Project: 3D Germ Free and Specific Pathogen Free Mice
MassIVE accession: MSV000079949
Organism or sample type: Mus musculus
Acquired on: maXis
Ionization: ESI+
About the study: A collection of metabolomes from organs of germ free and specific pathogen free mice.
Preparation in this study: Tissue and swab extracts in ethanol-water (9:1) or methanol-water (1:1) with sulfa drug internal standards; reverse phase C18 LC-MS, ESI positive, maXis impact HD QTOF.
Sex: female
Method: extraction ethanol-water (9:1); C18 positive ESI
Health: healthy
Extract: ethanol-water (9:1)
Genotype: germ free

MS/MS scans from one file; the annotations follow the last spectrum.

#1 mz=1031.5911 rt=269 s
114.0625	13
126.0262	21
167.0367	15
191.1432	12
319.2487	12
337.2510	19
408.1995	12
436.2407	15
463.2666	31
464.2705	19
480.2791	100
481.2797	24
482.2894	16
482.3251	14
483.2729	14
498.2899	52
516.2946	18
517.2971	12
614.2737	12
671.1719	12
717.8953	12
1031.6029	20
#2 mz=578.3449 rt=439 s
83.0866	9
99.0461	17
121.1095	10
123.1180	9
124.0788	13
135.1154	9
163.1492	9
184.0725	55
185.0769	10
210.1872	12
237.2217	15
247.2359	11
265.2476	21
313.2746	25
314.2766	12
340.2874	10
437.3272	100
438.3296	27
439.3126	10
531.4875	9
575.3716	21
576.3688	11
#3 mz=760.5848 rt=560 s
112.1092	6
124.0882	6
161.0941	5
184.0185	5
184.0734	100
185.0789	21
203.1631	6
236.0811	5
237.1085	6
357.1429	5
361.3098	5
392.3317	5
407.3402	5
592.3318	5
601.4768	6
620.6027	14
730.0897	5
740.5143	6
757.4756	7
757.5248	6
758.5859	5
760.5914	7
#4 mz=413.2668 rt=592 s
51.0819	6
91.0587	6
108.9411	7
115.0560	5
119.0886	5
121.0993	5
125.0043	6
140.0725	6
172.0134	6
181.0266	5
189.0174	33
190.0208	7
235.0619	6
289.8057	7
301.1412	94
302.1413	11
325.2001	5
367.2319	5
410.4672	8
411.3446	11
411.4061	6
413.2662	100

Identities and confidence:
1 (1031.5911): Ion formula C52H91N2O14S2+; adduct and structure open. Likely class: Steroids and steroid derivatives.
Fragment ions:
- 167.0367: C5H11O4S+
- 191.1432: C13H19O+
- 482.3251: C30H44NO4+
- 1031.6029: C52H91N2O14S2+ (precursor)
2 (578.3449): Ion formula C28H53NO9P+; adduct and structure open.
Fragment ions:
- 184.0725: C5H15NO4P+
- 237.2217: C16H29O+
- 313.2746: C19H37O3+
- 437.3272: C26H45O5+ (C2H8NO4P lost)
3 (760.5848): Level 3: PC 34:1 | C42H82NO8P | [M+H]+. Sum composition; the individual chains are not resolved.
Fragment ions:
- 184.0734: C5H15NO4P+
- 203.1631: C11H23O3+
- 361.3098: C24H41O2+
- 392.3317: C28H42N+
4 (413.2668): C24H38NaO4+; most likely C24H38O4 as [M+Na]+. No structure assigned. Likely class: Benzene and substituted derivatives.
Possible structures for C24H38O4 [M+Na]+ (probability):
- 25% Dioctyl Phthalate, CCCCCCCCOC(=O)c1ccccc1C(=O)OCCCCCCCC
- 8% Diisooctyl phthalate, CC(C)CCCCCOC(=O)c1ccccc1C(=O)OCCCCCC(C)C
- 5% CCCCCCC(C)OC(=O)c1ccccc1C(=O)OC(C)CCCCCC
- 62% something else
Fragment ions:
- 301.1412: C16H22NaO4+ (C8H16 lost)
- 413.2662: C24H38NaO4+ (precursor)
